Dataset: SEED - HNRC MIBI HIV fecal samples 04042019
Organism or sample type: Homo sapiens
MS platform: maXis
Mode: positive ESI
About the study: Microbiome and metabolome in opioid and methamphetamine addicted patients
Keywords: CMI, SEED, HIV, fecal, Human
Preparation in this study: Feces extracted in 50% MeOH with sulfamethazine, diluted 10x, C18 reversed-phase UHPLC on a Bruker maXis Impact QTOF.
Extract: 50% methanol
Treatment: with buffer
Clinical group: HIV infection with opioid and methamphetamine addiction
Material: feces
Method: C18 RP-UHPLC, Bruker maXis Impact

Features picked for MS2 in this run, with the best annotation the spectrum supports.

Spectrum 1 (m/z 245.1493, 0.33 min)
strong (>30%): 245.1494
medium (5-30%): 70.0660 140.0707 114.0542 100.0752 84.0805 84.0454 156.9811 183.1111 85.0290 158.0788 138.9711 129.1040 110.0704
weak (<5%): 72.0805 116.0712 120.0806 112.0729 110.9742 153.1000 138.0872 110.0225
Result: Composition C11H21N2O4+; not identified further. Estimated probability 0.99.
Annotated peaks: 70.0660: C4H8N+; 72.0805: C4H10N+; 84.0805: C5H10N+; 85.0290: C4H5O2+; 100.0752: C5H10NO+; 110.0225: C5H4NO2+; 114.0542: C5H8NO2+; 116.0712: C5H10NO2+; 120.0806: C8H10N+; 140.0707: C7H10NO2+; 245.1494: precursor

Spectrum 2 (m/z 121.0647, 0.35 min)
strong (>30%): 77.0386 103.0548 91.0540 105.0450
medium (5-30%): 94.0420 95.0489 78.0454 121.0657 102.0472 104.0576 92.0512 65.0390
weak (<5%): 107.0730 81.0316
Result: Composition C8H9O+; not identified further. Estimated probability 1.00.
Annotated peaks: 65.0390: C5H5+; 77.0386: C6H5+; 78.0454: C6H6+•; 91.0540: C7H7+; 94.0420: C6H6O+•; 95.0489: C6H7O+; 102.0472: C8H6+•; 103.0548: C8H7+; 121.0657: precursor

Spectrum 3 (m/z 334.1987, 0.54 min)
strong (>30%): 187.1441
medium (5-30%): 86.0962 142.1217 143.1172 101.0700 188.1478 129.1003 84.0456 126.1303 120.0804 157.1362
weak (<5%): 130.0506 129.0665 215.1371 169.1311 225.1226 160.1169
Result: Ion C14H28N3O6+, likely [M+H]+ of C14H27N3O6; structure open. Class: Polypeptides. Estimated probability 0.96.
Annotated peaks: 86.0962: C5H12N+; 101.0700: C4H9N2O+; 120.0804: C8H10N+; 129.0665: C5H9N2O2+; 130.0506: C5H8NO3+; 142.1217: C8H16NO+; 143.1172: C7H15N2O+; 187.1441: C9H19N2O2+; 225.1226: C11H17N2O3+
Chance of each structure for C14H27N3O6 [M+H]+: Thr-Leu-Thr, CC(C)CC(NC(=O)C(N)C(C)O)C(=O)NC(C(=O)O)C(C)O, p=19%; Thr-Ile-Thr, CCC(C)C(NC(=O)C(N)C(C)O)C(=O)NC(C(=O)O)C(C)O, p=11%; none of these, p=70%

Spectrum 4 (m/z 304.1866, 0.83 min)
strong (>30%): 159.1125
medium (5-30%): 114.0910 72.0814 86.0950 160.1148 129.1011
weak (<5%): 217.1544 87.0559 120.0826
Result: Ion C13H26N3O5+, likely [M+H]+ of C13H25N3O5; structure open. Estimated probability 0.96.
Annotated peaks: 72.0814: C4H10N+; 87.0559: C3H7N2O+; 114.0910: C6H12NO+; 129.1011: C6H13N2O+; 159.1125: C7H15N2O2+; 217.1544: C10H21N2O3+
Chance of each structure for C13H25N3O5 [M+H]+: Ser-Val-Val, CC(C)C(NC(=O)C(NC(=O)C(N)CO)C(C)C)C(=O)O, p=38%; none of these, p=62%

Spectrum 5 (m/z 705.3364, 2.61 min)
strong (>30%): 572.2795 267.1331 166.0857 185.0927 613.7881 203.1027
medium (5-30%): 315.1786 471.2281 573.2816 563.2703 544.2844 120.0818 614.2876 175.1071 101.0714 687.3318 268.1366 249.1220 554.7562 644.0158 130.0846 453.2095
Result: C38H44F3N6O4+ fits the precursor and fragments; [M+H]+ of C38H43F3N6O4. Structure not assigned.
Annotated peaks: 101.0714: C4H9N2O+; 120.0818: C5H11FNO+; 166.0857: C9H12NO2+; 175.1071: C7H15N2O3+; 203.1027: C8H15N2O4+; 267.1331: C13H19N2O4+; 572.2795: C36H35FN5O+; 614.2876: C36H37F3N4O2+•

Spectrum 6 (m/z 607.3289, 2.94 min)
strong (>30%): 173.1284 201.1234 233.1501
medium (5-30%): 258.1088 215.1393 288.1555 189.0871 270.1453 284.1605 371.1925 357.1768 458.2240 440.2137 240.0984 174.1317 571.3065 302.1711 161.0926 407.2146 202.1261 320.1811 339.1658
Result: Ion C25H47N6O11+, likely [M+H]+ of C25H46N6O11; structure open. Class: Carboxylic acids and derivatives. Estimated probability 0.99.
Annotated peaks: 161.0926: C6H13N2O3+; 173.1284: C8H17N2O2+; 189.0871: C7H13N2O4+; 201.1234: C9H17N2O3+; 215.1393: C10H19N2O3+; 240.0984: C10H14N3O4+; 258.1088: C10H16N3O5+; 270.1453: C12H20N3O4+; 284.1605: C13H22N3O4+; 288.1555: C12H22N3O5+; 302.1711: C13H24N3O5+; 320.1811: C13H26N3O6+; 357.1768: C15H25N4O6+; 371.1925: C16H27N4O6+; 440.2137: C18H34NO11+; 458.2240: C19H32N5O8+; 571.3065: C25H43N6O9+

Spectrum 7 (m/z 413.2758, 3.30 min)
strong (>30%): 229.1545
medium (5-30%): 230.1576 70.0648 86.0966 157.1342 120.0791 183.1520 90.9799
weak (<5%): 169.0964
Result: Ion C20H37N4O5+, likely [M+H]+ of C20H36N4O5; structure open. Class: Polypeptides. Estimated probability 0.99.
Annotated peaks: 70.0648: C4H8N+; 86.0966: C5H12N+; 157.1342: C8H17N2O+; 169.0964: C8H13N2O2+; 229.1545: C11H21N2O3+

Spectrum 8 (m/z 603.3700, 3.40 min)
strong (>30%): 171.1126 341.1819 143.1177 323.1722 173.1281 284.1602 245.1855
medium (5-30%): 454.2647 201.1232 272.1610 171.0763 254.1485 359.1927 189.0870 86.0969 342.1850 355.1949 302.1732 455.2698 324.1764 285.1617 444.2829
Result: Ion C27H51N6O9+, likely [M+H]+ of C27H50N6O9; structure open. Class: Carboxylic acids and derivatives. Estimated probability 0.98.
Annotated peaks: 86.0969: C5H12N+; 143.1177: C7H15N2O+; 171.0763: C7H11N2O3+; 171.1126: C8H15N2O2+; 173.1281: C8H17N2O2+; 189.0870: C7H13N2O4+; 201.1232: C9H17N2O3+; 245.1855: C12H25N2O3+; 272.1610: C12H22N3O4+; 284.1602: C13H22N3O4+; 341.1819: C15H25N4O5+; 355.1949: C15H31O9+; 359.1927: C15H27N4O6+; 454.2647: C21H36N5O6+

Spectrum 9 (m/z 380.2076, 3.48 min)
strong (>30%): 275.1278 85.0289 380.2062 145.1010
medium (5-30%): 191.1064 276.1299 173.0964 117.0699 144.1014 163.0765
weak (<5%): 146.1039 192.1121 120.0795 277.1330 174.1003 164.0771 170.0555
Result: Composition C20H30NO6+; not identified further. Class: Fatty Acyls. Estimated probability 1.00.
Annotated peaks: 85.0289: C4H5O2+; 117.0699: C9H9+; 144.1014: C7H14NO2+; 145.1010: C11H13+; 173.0964: C12H13O+; 191.1064: C12H15O2+; 275.1278: C16H19O4+; 380.2062: precursor

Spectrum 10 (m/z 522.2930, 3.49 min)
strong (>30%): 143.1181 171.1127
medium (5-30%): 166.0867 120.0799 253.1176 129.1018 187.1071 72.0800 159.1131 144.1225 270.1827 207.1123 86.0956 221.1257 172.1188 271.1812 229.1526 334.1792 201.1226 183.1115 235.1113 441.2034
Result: Ion C25H40N5O7+, likely [M+H]+ of C25H39N5O7; structure open. Class: Carboxylic acids and derivatives. Estimated probability 0.99.
Annotated peaks: 72.0800: C4H10N+; 86.0956: C5H12N+; 120.0799: C8H10N+; 129.1018: C6H13N2O+; 143.1181: C7H15N2O+; 159.1131: C7H15N2O2+; 166.0867: C9H12NO2+; 171.1127: C8H15N2O2+; 187.1071: C8H15N2O3+; 201.1226: C9H17N2O3+; 207.1123: C11H15N2O2+; 235.1113: C17H15O+; 253.1176: C12H17N2O4+; 271.1812: C17H23N2O+; 334.1792: C22H24NO2+

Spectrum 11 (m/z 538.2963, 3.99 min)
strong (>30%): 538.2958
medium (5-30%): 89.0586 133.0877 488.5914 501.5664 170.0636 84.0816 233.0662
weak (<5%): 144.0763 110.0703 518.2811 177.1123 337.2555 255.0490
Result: No confident match or formula.

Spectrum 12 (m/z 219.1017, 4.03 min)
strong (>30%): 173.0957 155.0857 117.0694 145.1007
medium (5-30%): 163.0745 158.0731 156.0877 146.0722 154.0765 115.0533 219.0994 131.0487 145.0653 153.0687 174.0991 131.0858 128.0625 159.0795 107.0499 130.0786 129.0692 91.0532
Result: Ion C13H15O3+, likely [M+H]+ of C13H14O3; structure open. Estimated probability 0.99.
Annotated peaks: 91.0532: C7H7+; 107.0499: C7H7O+; 115.0533: C9H7+; 117.0694: C9H9+; 129.0692: C10H9+; 131.0487: C9H7O+; 131.0858: C10H11+; 145.0653: C10H9O+; 145.1007: C11H13+; 146.0722: C10H10O+•; 154.0765: C12H10+•; 155.0857: C12H11+; 158.0731: C11H10O+•; 159.0795: C11H11O+; 163.0745: C10H11O2+; 173.0957: C12H13O+; 219.0994: precursor
Chance of each structure for C13H14O3 [M+H]+: 2-(2-methyl-3-oxo-1,2-dihydroinden-5-yl)propanoic acid, CC1Cc2ccc(C(C)C(=O)O)cc2C1=O, p=13%; none of these, p=87%

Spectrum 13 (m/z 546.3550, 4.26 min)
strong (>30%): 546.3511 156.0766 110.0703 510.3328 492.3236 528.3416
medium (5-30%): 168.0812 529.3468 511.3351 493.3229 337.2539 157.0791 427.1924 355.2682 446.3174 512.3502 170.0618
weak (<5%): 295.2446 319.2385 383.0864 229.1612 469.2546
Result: C30H47N3O6, seen as [M+H]+. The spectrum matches His-CA, CC(CCC(=O)NC(Cc1c[nH]cn1)C(=O)O)C1CCC2C3C(O)CC4CC(O)CCC4(C)C3CC(O)C12C (MSI level 2). The spectrum does not separate it from His-bMCA (CC(CCC(=O)NC(Cc1c[nH]cn1)C(=O)O)C1CCC2C3C(O)C(O)C4CC(O)CCC4(C)C3CCC12C).
Annotated peaks: 110.0703: C5H8N3+; 156.0766: C6H10N3O2+; 446.3174: C29H40N3O+; 510.3328: C30H44N3O4+; 528.3416: C30H46N3O5+; 546.3511: precursor

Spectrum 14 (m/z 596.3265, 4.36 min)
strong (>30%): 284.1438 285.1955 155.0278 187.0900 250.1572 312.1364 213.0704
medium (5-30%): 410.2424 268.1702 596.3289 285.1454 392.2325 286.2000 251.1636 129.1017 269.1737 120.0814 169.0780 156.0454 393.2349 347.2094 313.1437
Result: Ion C32H46N5O4S+, likely [M+H]+ of C32H45N5O4S; structure open. Class: Carboxylic acids and derivatives. Estimated probability 0.96.
Annotated peaks: 120.0814: C8H10N+; 129.1017: C6H13N2O+; 155.0278: C6H7N2OS+; 187.0900: C8H15N2OS+; 213.0704: C17H9+; 250.1572: C10H24N3O2S+; 251.1636: C15H23O3+; 268.1702: C18H22NO+; 285.1955: C18H25N2O+; 347.2094: C15H31N4O3S+; 410.2424: C24H32N3O3+; 596.3289: precursor
Chance of each structure for C32H45N5O4S [M+H]+: CC(C)C(NC(=O)N(C)Cc1csc(C(C)(C)O)n1)C(=O)NC(Cc1ccccc1)CC(O)C(N)Cc1ccccc1, p=55%; CC(C)C1=NC(CN(C)C(=O)NC(C(=O)NC(Cc2ccccc2)CC(O)C(N)Cc2ccccc2)C(C)C)=CS1=O, p=4%; CC(C)c1scc(CN(C)C(=O)NC(C(=O)NC(Cc2ccccc2)CC(O)C(N)Cc2ccccc2)C(C)C)[n+]1[O-], p=3%; none of these, p=38%

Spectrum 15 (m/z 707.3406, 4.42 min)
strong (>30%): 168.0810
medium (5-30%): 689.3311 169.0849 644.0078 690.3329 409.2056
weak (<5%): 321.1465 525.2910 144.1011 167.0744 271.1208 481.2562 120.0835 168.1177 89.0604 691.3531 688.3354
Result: Formula C39H45F3N4O5 ([M+H]+), rings plus double bonds: 18. No structure assigned.
Annotated peaks: 144.1011: C7H14NO2+; 321.1465: C19H20F3O+; 689.3311: C39H44F3N4O4+

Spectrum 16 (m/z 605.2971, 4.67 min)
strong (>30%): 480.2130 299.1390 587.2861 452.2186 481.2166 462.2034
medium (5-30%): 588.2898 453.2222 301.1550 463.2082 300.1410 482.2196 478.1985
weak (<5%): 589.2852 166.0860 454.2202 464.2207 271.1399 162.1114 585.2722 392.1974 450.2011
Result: Ion C33H41N4O7+, likely [M+H]+ of C33H40N4O7; structure open. Class: Tetrapyrroles and derivatives. Estimated probability 0.96.
Annotated peaks: 299.1390: C17H19N2O3+; 301.1550: C17H21N2O3+; 480.2130: C26H30N3O6+; 587.2861: C33H39N4O6+

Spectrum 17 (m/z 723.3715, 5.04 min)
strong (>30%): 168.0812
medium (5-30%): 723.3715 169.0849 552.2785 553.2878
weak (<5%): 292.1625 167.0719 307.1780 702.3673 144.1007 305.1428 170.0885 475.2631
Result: No confident match or formula.

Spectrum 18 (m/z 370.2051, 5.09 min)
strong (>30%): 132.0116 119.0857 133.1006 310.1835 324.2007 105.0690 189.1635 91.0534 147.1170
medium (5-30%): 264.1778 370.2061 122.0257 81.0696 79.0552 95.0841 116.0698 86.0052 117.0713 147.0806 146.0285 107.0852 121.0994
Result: Ion C19H32NO4S+, likely [M+H]+ of C19H31NO4S; structure open. Estimated probability 0.94.
Annotated peaks: 81.0696: C6H9+; 86.0052: C3H4NS+; 91.0534: C7H7+; 105.0690: C8H9+; 107.0852: C8H11+; 116.0698: C5H10NO2+; 119.0857: C9H11+; 132.0116: C4H6NO2S+; 133.1006: C10H13+; 147.0806: C10H11O+; 147.1170: C11H15+; 189.1635: C14H21+; 264.1778: C16H26NS+; 310.1835: C17H28NO2S+; 370.2061: precursor

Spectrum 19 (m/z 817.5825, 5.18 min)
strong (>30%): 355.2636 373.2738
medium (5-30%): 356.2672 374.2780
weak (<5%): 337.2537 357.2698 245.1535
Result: Composition C48H81O10+; not identified further. Class: Steroids and steroid derivatives. Estimated probability 1.00.
Annotated peaks: 355.2636: C24H35O2+; 373.2738: C24H37O3+
Chance of each structure for C24H40O5 [2M+H]+: cholic acid, CC(CCC(=O)O)C1CCC2C3C(O)CC4CC(O)CCC4(C)C3CC(O)C12C, p=30%; none of these, p=70%

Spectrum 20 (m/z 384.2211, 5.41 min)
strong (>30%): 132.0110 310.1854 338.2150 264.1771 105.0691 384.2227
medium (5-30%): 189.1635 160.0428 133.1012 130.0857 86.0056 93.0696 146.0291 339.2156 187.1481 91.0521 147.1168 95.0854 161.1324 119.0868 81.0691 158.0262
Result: Ion C20H34NO4S+, likely [M+H]+ of C20H33NO4S; structure open. Estimated probability 0.93.
Annotated peaks: 81.0691: C6H9+; 86.0056: C3H4NS+; 93.0696: C7H9+; 95.0854: C7H11+; 105.0691: C8H9+; 130.0857: C6H12NO2+; 132.0110: C4H6NO2S+; 133.1012: C10H13+; 147.1168: C11H15+; 158.0262: C6H8NO2S+; 160.0428: C6H10NO2S+; 161.1324: C12H17+; 187.1481: C14H19+; 189.1635: C14H21+; 264.1771: C16H26NS+; 338.2150: C19H32NO2S+; 384.2227: precursor

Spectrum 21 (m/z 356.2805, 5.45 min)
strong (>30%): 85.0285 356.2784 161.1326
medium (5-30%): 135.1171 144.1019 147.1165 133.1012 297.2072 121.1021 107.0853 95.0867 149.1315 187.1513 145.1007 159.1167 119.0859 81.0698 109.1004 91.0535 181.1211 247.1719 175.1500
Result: CAR 13:1, C20H37NO4, [M+H]+; acylcarnitine by its class-specific fragments. The chain is known only by its carbons and double bonds.
Annotated peaks: 81.0698: C6H9+; 85.0285: C4H5O2+; 91.0535: C7H7+; 107.0853: C8H11+; 109.1004: C8H13+; 119.0859: C9H11+; 133.1012: C10H13+; 135.1171: C10H15+; 144.1019: C7H14NO2+; 145.1007: C11H13+; 147.1165: C11H15+; 149.1315: C11H17+; 159.1167: C12H15+; 161.1326: C12H17+; 181.1211: C11H17O2+; 356.2784: precursor

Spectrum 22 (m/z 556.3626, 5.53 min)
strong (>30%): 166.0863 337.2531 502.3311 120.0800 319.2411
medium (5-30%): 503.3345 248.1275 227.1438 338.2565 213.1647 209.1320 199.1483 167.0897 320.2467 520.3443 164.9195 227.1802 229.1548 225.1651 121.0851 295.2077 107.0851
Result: C33H49NO6, seen as [M+H]+. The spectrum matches Phe-CA, CC(CCC(=O)NC(Cc1ccccc1)C(=O)O)C1CCC2C3C(O)CC4CC(O)CCC4(C)C3CC(O)C12C (MSI level 2).
Annotated peaks: 107.0851: C8H11+; 120.0800: C8H10N+ phenylalanine immonium; 166.0863: C9H12NO2+ (*NC(Cc1ccccc1)C(=O)O); 199.1483: C15H19+; 209.1320: C16H17+; 248.1275: C14H18NO3+ (*C(C)CCC(=O)NC(Cc1ccccc1)C(=O)O); 319.2411: C24H31+; 337.2531: C24H33O+; 502.3311: C33H44NO3+

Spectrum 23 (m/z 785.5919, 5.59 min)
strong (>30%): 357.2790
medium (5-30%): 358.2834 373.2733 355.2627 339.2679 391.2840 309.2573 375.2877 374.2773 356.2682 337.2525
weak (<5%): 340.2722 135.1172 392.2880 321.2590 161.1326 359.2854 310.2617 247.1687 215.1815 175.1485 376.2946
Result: Composition C48H81O8+; not identified further. Class: Steroids and steroid derivatives. Estimated probability 1.00.
Annotated peaks: 135.1172: C10H15+; 309.2573: C23H33+; 337.2525: C24H33O+; 339.2679: C24H35O+; 355.2627: C24H35O2+; 357.2790: C24H37O2+; 373.2733: C24H37O3+; 375.2877: C24H39O3+; 391.2840: C24H39O4+
Chance of each structure for C24H40O4 [2M+H]+: Deoxycholic acid, CC(CCC(=O)O)C1CCC2C3CCC4CC(O)CCC4(C)C3CC(O)C12C, p=30%; ChenoDeoxyCholic acid, CC(CCC(=O)O)C1CCC2C3C(O)CC4CC(O)CCC4(C)C3CCC12C, p=13%; Hyodeoxycholic acid, CC(CCC(=O)O)C1CCC2C3CC(O)C4CC(O)CCC4(C)C3CCC12C, p=5%; CC(CCC(=O)O)C1CCC2C3CCC4CC(O)CCC4(C)C3C(O)CC12C, p=4%; 1beta,3alpha-Dihydroxy-5beta-cholan-24-oic Acid, CC(CCC(=O)O)C1CCC2C3CCC4CC(O)CC(O)C4(C)C3CCC12C, p=3%; none of these, p=45%

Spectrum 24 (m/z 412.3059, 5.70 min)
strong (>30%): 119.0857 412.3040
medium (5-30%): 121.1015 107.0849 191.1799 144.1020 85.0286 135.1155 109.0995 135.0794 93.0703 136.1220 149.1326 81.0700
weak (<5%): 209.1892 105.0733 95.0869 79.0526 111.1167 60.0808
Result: Composition C23H42NO5+; not identified further. Estimated probability 0.90.
Annotated peaks: 81.0700: C6H9+; 85.0286: C4H5O2+; 93.0703: C7H9+; 107.0849: C8H11+; 119.0857: C9H11+; 121.1015: C9H13+; 135.0794: C9H11O+; 144.1020: C7H14NO2+; 149.1326: C11H17+; 191.1799: C14H23+; 209.1892: C14H25O+; 412.3040: precursor

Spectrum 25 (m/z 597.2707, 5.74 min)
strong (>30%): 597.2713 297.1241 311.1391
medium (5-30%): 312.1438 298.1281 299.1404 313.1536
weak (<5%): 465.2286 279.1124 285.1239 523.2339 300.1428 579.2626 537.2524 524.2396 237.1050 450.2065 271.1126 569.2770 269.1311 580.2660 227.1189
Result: Ion C34H37N4O6+, likely [M+H]+ of C34H36N4O6; structure open. Class: Tetrapyrroles and derivatives. Estimated probability 0.91.
Annotated peaks: 279.1124: C17H15N2O2+; 285.1239: C16H17N2O3+; 297.1241: C17H17N2O3+; 299.1404: C20H17N3+•; 311.1391: C18H19N2O3+; 313.1536: C18H21N2O3+; 465.2286: C29H29N4O2+; 523.2339: C31H31N4O4+; 597.2713: precursor
Chance of each structure for C34H36N4O6 [M+H]+: C=CC1=C(C)C(C=c2[nH]c(=Cc3[nH]c(C=C4NC(=O)C(C)=C4C=C)c(C)c3CCC(=O)O)c(CCC(=O)OC)c2C)=NC1=O (in silico), p=5%; C=CC1=C(C)C(C=c2[nH]c(=Cc3[nH]c(C=C4NC(=O)C(C)=C4C=C)c(C)c3CCC(=O)OC)c(CCC(=O)O)c2C)=NC1=O (in silico), p=5%; none of these, p=90%
